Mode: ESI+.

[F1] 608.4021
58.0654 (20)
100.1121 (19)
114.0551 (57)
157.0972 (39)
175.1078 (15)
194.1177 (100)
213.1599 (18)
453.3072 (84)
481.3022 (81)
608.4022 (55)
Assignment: Likely formula C31H53N5O7 ([M+H]+, ion C31H54N5O7+). Likely class: Peptidomimetics. Estimated probability 1.00. Eluted at 5.8 min.
Peaks: 608.4022 precursor; 481.3022 C24H41N4O6+; 453.3072 C23H41N4O5+; 213.1599 C11H21N2O2+; 194.1177 C11H16NO2+; 175.1078 C7H15N2O3+; 157.0972 C7H13N2O2+; 114.0551 C5H8NO2+; 100.1121 C6H14N+; 58.0654 C3H8N+
Ranked candidates for C31H53N5O7 [M+H]+: 7% CCC(C)C1NC(=O)C2CCCN2C(=O)C(C(C)CC)OC(=O)CCNC(=O)C(C)N(C)C(=O)C(C(C)CC)N(C)C1=O; 6% CCC(C)C1N=C(O)C2CCCN2C(=O)C(CC(C)C)OC(=O)CCN=C(O)C(C)N(C)C(=O)C(C(C)CC)N(C)C1=O; 87% other

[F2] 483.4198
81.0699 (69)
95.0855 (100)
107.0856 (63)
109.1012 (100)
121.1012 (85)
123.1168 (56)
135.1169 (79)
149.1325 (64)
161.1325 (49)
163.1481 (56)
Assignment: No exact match. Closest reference: Protopanaxadiol, CC(C)=CCCC(C)(O)C1CCC2(C)C1C(O)CC1C3(C)CCC(O)C(C)(C)C3CCC12C ([M+H-2H2O]+ 425.3778), shifted by +58.0419 (+C3H6O). Ion formula C33H55O2+. Treat the relationship as a lead only. Eluted at 5.8 min.
Peaks: 163.1481 C12H19+; 161.1325 C12H17+; 149.1325 C11H17+; 135.1169 C10H15+; 109.1012 C8H13+; 107.0856 C8H11+; 95.0855 C7H11+; 81.0699 C6H9+

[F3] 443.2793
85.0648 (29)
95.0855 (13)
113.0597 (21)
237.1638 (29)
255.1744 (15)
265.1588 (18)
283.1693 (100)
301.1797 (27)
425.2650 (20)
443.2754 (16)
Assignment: Composition C27H39O5+; not identified further. Estimated probability 1.00. Eluted at 5.7 min.
Peaks: 443.2754 precursor; 301.1797 C19H25O3+; 283.1693 C19H23O2+; 265.1588 C19H21O+; 255.1744 C18H23O+; 237.1638 C18H21+; 113.0597 C6H9O2+; 95.0855 C7H11+; 85.0648 C5H9O+

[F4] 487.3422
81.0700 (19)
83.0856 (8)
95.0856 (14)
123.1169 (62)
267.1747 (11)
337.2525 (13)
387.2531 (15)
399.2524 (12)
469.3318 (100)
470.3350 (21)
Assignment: Composition C30H47O5+; not identified further. Estimated probability 1.00. Eluted at 5.9 min.
Peaks: 469.3318 C30H45O4+; 399.2524 C25H35O4+; 387.2531 C24H35O4+; 337.2525 C24H33O+; 267.1747 C19H23O+; 95.0856 C7H11+; 83.0856 C6H11+; 81.0700 C6H9+

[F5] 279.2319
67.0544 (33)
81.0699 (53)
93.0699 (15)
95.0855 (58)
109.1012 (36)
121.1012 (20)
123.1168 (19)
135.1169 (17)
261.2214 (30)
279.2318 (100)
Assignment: Composition C18H31O2+; not identified further. Likely class: Fatty Acyls. Estimated probability 1.00. Eluted at 5.4 min.
Peaks: 279.2318 precursor; 261.2214 C18H29O+; 135.1169 C10H15+; 109.1012 C8H13+; 95.0855 C7H11+; 93.0699 C7H9+; 81.0699 C6H9+; 67.0544 C5H7+

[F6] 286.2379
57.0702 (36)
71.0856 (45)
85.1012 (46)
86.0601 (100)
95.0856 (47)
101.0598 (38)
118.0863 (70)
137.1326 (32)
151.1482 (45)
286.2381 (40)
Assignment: Likely formula C16H31NO3 ([M+H]+, ion C16H32NO3+). Estimated probability 0.96. Eluted at 6.0 min.
Peaks: 286.2381 precursor; 151.1482 C11H19+; 137.1326 C10H17+; 118.0863 C5H12NO2+; 101.0598 C5H9O2+; 95.0856 C7H11+; 86.0601 C4H8NO+; 85.1012 C6H13+; 71.0856 C5H11+; 57.0702 C4H9+

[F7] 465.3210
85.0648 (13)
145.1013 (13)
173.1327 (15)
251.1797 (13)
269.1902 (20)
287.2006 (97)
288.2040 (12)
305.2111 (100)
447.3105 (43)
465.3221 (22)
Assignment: Composition C27H45O6+; not identified further. Likely class: Steroids and steroid derivatives. Estimated probability 1.00. Eluted at 5.5 min.
Peaks: 465.3221 precursor; 447.3105 C27H43O5+; 305.2111 C19H29O3+; 287.2006 C19H27O2+; 251.1797 C19H23+; 173.1327 C13H17+; 145.1013 C11H13+; 85.0648 C5H9O+

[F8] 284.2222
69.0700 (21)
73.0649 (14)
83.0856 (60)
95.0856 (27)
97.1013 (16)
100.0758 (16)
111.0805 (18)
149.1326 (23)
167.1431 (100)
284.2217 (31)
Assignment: Composition C16H30NO3+; not identified further. Estimated probability 0.93. Eluted at 6.0 min.
Peaks: 284.2217 precursor; 167.1431 C11H19O+; 149.1326 C11H17+; 111.0805 C7H11O+; 100.0758 C5H10NO+; 97.1013 C7H13+; 95.0856 C7H11+; 83.0856 C6H11+; 73.0649 C4H9O+; 69.0700 C5H9+

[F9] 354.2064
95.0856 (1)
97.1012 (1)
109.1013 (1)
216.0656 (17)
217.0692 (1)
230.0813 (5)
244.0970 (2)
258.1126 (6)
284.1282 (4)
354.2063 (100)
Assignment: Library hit: c1cc(O)ccc1-c1c[nH]c(=O)c2c1OC(C)C1(C)CC(C)CC(C)C21; C22H27NO3; [M+H]+. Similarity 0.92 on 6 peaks. Eluted at 5.4 min.
Peaks: 354.2063 precursor; 284.1282 C17H18NO3+; 258.1126 C15H16NO3+; 244.0970 C14H14NO3+; 230.0813 C13H12NO3+; 216.0656 C12H10NO3+

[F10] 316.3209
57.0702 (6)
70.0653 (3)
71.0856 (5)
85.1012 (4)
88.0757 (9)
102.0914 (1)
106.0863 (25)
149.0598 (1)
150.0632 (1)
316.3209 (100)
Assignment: Composition C19H42NO2+; not identified further. Estimated probability 1.00. Eluted at 6.0 min.
Peaks: 316.3209 precursor; 85.1012 C6H13+; 71.0856 C5H11+; 57.0702 C4H9+

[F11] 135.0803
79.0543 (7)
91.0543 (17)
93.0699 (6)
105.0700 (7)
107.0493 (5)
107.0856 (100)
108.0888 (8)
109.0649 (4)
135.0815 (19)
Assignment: Composition C9H11O+; not identified further. Likely class: Benzene and substituted derivatives. Estimated probability 1.00. Eluted at 5.8 min.
Peaks: 135.0815 precursor; 109.0649 C7H9O+; 107.0856 C8H11+; 107.0493 C7H7O+; 105.0700 C8H9+; 93.0699 C7H9+; 91.0543 C7H7+; 79.0543 C6H7+

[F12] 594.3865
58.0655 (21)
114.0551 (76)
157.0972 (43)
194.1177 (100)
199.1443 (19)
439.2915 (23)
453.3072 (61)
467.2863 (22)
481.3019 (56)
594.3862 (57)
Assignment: Likely formula C30H51N5O7 ([M+H]+, ion C30H52N5O7+). Likely class: Peptidomimetics. Estimated probability 0.98. Eluted at 5.5 min.
Peaks: 594.3862 precursor; 481.3019 C24H41N4O6+; 467.2863 C23H39N4O6+; 453.3072 C23H41N4O5+; 439.2915 C22H39N4O5+; 199.1443 C10H19N2O2+; 194.1177 C11H16NO2+; 157.0972 C7H13N2O2+; 114.0551 C5H8NO2+; 58.0655 C3H8N+
Ranked candidates for C30H51N5O7 [M+H]+: 10% Destruxin B, CCC(C)C1N=C(O)C2CCCN2C(=O)C(CC(C)C)OC(=O)CCN=C(O)C(C)N(C)C(=O)C(C(C)C)N(C)C1=O; 5% Bursaphelocide-B, CCC(C)C1N=C(O)C2CCCN2C(=O)C(C(C)CC)OC(=O)CCN=C(O)C(C)N(C)C(=O)C(C(C)C)N(C)C1=O; 85% other

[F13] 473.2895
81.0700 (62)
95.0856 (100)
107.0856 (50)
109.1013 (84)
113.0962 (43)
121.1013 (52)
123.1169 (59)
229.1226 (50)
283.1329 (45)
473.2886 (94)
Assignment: Composition C28H41O6+; not identified further. Estimated probability 0.92. Eluted at 5.4 min.
Peaks: 473.2886 precursor; 283.1329 C18H19O3+; 229.1226 C15H17O2+; 113.0962 C7H13O+; 109.1013 C8H13+; 107.0856 C8H11+; 95.0856 C7H11+; 81.0700 C6H9+

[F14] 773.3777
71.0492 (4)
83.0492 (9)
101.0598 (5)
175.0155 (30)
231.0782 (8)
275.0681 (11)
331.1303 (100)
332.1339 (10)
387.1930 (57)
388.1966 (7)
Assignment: Not annotated. Eluted at 5.7 min.

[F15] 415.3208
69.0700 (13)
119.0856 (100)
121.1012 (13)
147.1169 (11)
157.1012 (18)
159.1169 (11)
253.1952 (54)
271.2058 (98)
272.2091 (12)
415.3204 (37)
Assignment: Formula C27H42O3, ion [M+H]+. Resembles diosgenin (CC1CCC2(OC1)OC1CC3C4CC=C5CC(O)CCC5(C)C4CCC3(C)C1C2C) but not peak for peak; possibly an isomer. Eluted at 5.9 min.
Peaks: 415.3204 precursor; 271.2058 C19H27O+; 253.1952 C19H25+; 159.1169 C12H15+; 157.1012 C12H13+; 147.1169 C11H15+; 119.0856 C9H11+

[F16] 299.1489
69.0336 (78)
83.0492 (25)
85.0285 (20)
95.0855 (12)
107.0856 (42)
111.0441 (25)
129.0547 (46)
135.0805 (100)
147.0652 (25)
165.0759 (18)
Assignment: Likely formula C15H22O6 ([M+H]+, ion C15H23O6+). Estimated probability 0.96. Eluted at 5.7 min.
Peaks: 165.0759 C6H13O5+; 147.0652 C6H11O4+; 135.0805 C9H11O+; 129.0547 C6H9O3+; 111.0441 C6H7O2+; 107.0856 C8H11+; 95.0855 C7H11+; 85.0285 C4H5O2+; 83.0492 C5H7O+; 69.0336 C4H5O+
Ranked candidates for C15H22O6 [M+H]+: 14% Cc1ccc(C2OCC(O)C(C(O)C(O)CO)O2)cc1C; 11% Cc1ccc(C2OC(CO)C(O)C(C(O)CO)O2)cc1C; 5% Cc1ccc(C2OCC(O)C(C(O)C(O)CO)O2)c(C)c1; 70% other

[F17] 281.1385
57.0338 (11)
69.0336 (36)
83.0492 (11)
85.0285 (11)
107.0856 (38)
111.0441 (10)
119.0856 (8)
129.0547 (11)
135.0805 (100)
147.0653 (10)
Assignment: Composition C15H21O5+; not identified further. Estimated probability 1.00. Eluted at 5.7 min.
Peaks: 147.0653 C6H11O4+; 135.0805 C9H11O+; 129.0547 C6H9O3+; 119.0856 C9H11+; 111.0441 C6H7O2+; 107.0856 C8H11+; 85.0285 C4H5O2+; 83.0492 C5H7O+; 69.0336 C4H5O+; 57.0338 C3H5O+
Ranked candidates for C15H22O6 [M+H-H2O]+: 27% Cc1ccc(C2OC(CO)C(O)C(C(O)CO)O2)cc1C; 9% Cc1ccc(C2OCC(O)C(C(O)C(O)CO)O2)cc1C; 7% Cc1ccc(C2OCC(O)C(C(O)C(O)CO)O2)c(C)c1; 57% other

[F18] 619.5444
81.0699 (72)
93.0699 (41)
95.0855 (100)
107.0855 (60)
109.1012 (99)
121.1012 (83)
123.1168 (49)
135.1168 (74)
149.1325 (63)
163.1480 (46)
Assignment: Formula only (level 4): ion C43H71O2+; adduct uncertain. Eluted at 5.8 min.
Peaks: 163.1480 C12H19+; 149.1325 C11H17+; 135.1168 C10H15+; 109.1012 C8H13+; 107.0855 C8H11+; 95.0855 C7H11+; 93.0699 C7H9+; 81.0699 C6H9+

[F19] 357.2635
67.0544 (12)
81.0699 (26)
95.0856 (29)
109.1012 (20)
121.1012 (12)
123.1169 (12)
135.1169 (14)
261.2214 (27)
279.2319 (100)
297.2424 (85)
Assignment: Composition C20H37O5+; not identified further. Estimated probability 1.00. Eluted at 5.4 min.
Peaks: 297.2424 C18H33O3+; 279.2319 C18H31O2+; 261.2214 C18H29O+; 135.1169 C10H15+; 109.1012 C8H13+; 95.0856 C7H11+; 81.0699 C6H9+; 67.0544 C5H7+

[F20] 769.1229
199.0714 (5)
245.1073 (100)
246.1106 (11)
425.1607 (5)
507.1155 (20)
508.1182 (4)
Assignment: Unassigned. Eluted at 5.6 min.

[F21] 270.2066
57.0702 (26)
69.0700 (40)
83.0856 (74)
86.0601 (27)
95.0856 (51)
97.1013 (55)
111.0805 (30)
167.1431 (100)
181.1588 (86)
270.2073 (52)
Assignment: Composition C15H28NO3+; not identified further. Estimated probability 0.96. Eluted at 5.8 min.
Peaks: 270.2073 precursor; 181.1588 C12H21O+; 167.1431 C11H19O+; 111.0805 C7H11O+; 97.1013 C7H13+; 95.0856 C7H11+; 86.0601 C4H8NO+; 83.0856 C6H11+; 69.0700 C5H9+; 57.0702 C4H9+

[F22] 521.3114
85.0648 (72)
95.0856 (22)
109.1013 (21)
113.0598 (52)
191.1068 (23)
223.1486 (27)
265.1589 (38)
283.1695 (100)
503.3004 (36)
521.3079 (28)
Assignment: Composition C29H45O8+; not identified further. Estimated probability 1.00. Eluted at 5.4 min.
Peaks: 521.3079 precursor; 503.3004 C29H43O7+; 283.1695 C19H23O2+; 265.1589 C19H21O+; 223.1486 C17H19+; 191.1068 C12H15O2+; 113.0598 C6H9O2+; 109.1013 C8H13+; 95.0856 C7H11+; 85.0648 C5H9O+

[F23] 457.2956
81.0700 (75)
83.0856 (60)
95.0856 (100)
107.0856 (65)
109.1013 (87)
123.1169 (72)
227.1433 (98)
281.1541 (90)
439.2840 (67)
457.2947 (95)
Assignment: Tentative composition C28H41O5+. Estimated probability 0.66. Eluted at 5.7 min.
Peaks: 457.2947 precursor; 439.2840 C28H39O4+; 281.1541 C19H21O2+; 227.1433 C16H19O+; 109.1013 C8H13+; 107.0856 C8H11+; 95.0856 C7H11+; 83.0856 C6H11+; 81.0700 C6H9+

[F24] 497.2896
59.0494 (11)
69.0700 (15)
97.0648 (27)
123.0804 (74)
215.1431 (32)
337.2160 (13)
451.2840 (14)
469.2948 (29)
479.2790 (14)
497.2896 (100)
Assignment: Composition C30H41O6+; not identified further. Estimated probability 1.00. Eluted at 5.5 min.
Peaks: 497.2896 precursor; 479.2790 C30H39O5+; 469.2948 C29H41O5+; 451.2840 C29H39O4+; 337.2160 C23H29O2+; 215.1431 C15H19O+; 123.0804 C8H11O+; 97.0648 C6H9O+; 69.0700 C5H9+; 59.0494 C3H7O+

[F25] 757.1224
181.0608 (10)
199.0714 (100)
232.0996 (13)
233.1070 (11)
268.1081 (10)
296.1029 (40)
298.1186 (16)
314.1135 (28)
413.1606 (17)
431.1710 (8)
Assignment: Verticillin D, C32H32N6O8S4, [M+H]+, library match (level 2). SMILES CC(O)C12SSC3(C(=O)N1C)C(O)C1(C45c6ccccc6NC4N4C(=O)C6(C(C)O)SSC4(C(=O)N6C)C5O)c4ccccc4NC1N3C2=O. Eluted at 5.7 min.

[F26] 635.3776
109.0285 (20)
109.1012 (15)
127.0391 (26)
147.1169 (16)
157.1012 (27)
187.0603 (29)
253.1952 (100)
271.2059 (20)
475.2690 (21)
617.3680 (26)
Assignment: Likely formula C35H54O10 ([M+H]+, ion C35H55O10+). Estimated probability 0.98. Eluted at 5.6 min.
Peaks: 617.3680 C35H53O9+; 475.2690 C27H39O7+; 271.2059 C19H27O+; 253.1952 C19H25+; 187.0603 C8H11O5+; 157.1012 C12H13+; 147.1169 C11H15+; 127.0391 C6H7O3+; 109.1012 C8H13+; 109.0285 C6H5O2+

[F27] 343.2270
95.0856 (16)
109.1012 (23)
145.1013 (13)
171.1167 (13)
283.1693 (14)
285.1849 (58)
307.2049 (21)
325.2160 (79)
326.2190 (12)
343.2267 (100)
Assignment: Composition C22H31O3+; not identified further. Estimated probability 1.00. Eluted at 5.7 min.
Peaks: 343.2267 precursor; 325.2160 C22H29O2+; 307.2049 C22H27O+; 285.1849 C19H25O2+; 283.1693 C19H23O2+; 171.1167 C13H15+; 145.1013 C11H13+; 109.1012 C8H13+; 95.0856 C7H11+

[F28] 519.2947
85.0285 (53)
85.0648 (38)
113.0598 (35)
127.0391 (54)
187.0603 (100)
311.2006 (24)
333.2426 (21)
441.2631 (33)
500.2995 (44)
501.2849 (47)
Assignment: Composition C29H43O8+; not identified further. Estimated probability 0.97. Eluted at 5.5 min.
Peaks: 501.2849 C29H41O7+; 441.2631 C27H37O5+; 333.2426 C21H33O3+; 311.2006 C21H27O2+; 187.0603 C8H11O5+; 127.0391 C6H7O3+; 113.0598 C6H9O2+; 85.0648 C5H9O+; 85.0285 C4H5O2+

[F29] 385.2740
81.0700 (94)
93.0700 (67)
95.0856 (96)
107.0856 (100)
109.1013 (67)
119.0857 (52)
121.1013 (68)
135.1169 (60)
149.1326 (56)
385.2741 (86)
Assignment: Composition C25H37O3+; not identified further. Estimated probability 1.00. Eluted at 5.5 min.
Peaks: 385.2741 precursor; 149.1326 C11H17+; 135.1169 C10H15+; 119.0857 C9H11+; 109.1013 C8H13+; 107.0856 C8H11+; 95.0856 C7H11+; 93.0700 C7H9+; 81.0700 C6H9+

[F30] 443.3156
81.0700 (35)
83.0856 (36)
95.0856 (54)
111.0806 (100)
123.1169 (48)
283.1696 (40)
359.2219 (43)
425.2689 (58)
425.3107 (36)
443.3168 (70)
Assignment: Composition C28H43O4+; not identified further. Estimated probability 0.99. Eluted at 5.7 min.
Peaks: 443.3168 precursor; 359.2219 C22H31O4+; 283.1696 C19H23O2+; 111.0806 C7H11O+; 95.0856 C7H11+; 83.0856 C6H11+; 81.0700 C6H9+

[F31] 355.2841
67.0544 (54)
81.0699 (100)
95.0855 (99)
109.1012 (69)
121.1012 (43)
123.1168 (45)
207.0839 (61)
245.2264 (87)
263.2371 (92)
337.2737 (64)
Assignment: Composition C21H39O4+; not identified further. Estimated probability 1.00. Eluted at 6.0 min.
Peaks: 337.2737 C21H37O3+; 263.2371 C18H31O+; 245.2264 C18H29+; 109.1012 C8H13+; 95.0855 C7H11+; 81.0699 C6H9+; 67.0544 C5H7+

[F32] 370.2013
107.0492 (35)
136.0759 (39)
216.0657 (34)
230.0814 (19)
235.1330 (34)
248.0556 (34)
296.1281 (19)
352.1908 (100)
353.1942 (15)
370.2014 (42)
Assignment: Composition C22H28NO4+; not identified further. Estimated probability 1.00. Eluted at 5.8 min.
Peaks: 370.2014 precursor; 352.1908 C22H26NO3+; 296.1281 C18H18NO3+; 235.1330 C14H19O3+; 230.0814 C13H12NO3+; 216.0657 C12H10NO3+; 136.0759 C8H10NO+; 107.0492 C7H7O+

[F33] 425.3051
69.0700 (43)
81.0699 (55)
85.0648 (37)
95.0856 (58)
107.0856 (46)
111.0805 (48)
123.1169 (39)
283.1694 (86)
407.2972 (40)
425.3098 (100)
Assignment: No confident match or formula. Eluted at 5.6 min.

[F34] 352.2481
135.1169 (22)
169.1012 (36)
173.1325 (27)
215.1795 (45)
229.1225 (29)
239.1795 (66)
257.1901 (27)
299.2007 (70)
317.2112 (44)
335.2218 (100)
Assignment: Likely formula C20H30O4 ([M+NH4]+, ion C20H34NO4+). Estimated probability 0.99. Eluted at 5.9 min.
Peaks: 335.2218 C20H31O4+; 317.2112 C20H29O3+; 299.2007 C20H27O2+; 257.1901 C18H25O+; 239.1795 C18H23+; 215.1795 C16H23+; 173.1325 C13H17+; 169.1012 C13H13+; 135.1169 C10H15+

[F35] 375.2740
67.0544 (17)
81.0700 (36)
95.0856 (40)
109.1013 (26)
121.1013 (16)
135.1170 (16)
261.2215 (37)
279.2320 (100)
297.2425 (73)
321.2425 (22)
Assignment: Likely formula C20H38O6 ([M+H]+, ion C20H39O6+). Estimated probability 0.99. Eluted at 5.4 min.
Peaks: 321.2425 C20H33O3+; 297.2425 C18H33O3+; 279.2320 C18H31O2+; 261.2215 C18H29O+; 135.1170 C10H15+; 109.1013 C8H13+; 95.0856 C7H11+; 81.0700 C6H9+; 67.0544 C5H7+

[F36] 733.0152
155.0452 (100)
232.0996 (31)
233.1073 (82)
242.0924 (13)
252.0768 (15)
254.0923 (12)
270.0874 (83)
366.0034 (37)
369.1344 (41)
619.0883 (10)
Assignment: Not annotated. Eluted at 5.6 min.

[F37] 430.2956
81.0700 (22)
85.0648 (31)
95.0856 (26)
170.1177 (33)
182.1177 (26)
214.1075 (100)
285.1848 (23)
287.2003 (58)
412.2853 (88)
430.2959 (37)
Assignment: Composition C26H40NO4+; not identified further. Estimated probability 0.99. Eluted at 5.5 min.
Peaks: 430.2959 precursor; 412.2853 C26H38NO3+; 287.2003 C19H27O2+; 285.1848 C19H25O2+; 214.1075 C10H16NO4+; 182.1177 C10H16NO2+; 170.1177 C9H16NO2+; 95.0856 C7H11+; 85.0648 C5H9O+; 81.0700 C6H9+

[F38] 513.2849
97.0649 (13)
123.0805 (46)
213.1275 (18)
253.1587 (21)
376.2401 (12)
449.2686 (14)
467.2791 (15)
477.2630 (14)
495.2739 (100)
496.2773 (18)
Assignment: Composition C30H41O7+; not identified further. Estimated probability 1.00. Eluted at 5.6 min.
Peaks: 495.2739 C30H39O6+; 477.2630 C30H37O5+; 467.2791 C29H39O5+; 449.2686 C29H37O4+; 376.2401 C26H32O2+•; 253.1587 C18H21O+; 213.1275 C15H17O+; 123.0805 C8H11O+; 97.0649 C6H9O+

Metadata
Source: Alternaria
Mass spectrometer: Q Exactive
Extract: ethyl acetate
Method: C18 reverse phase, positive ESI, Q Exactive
Material: fungal culture extract
Time: 3 weeks
Title: Chemical and Genetic Fungal Diversity
Accession: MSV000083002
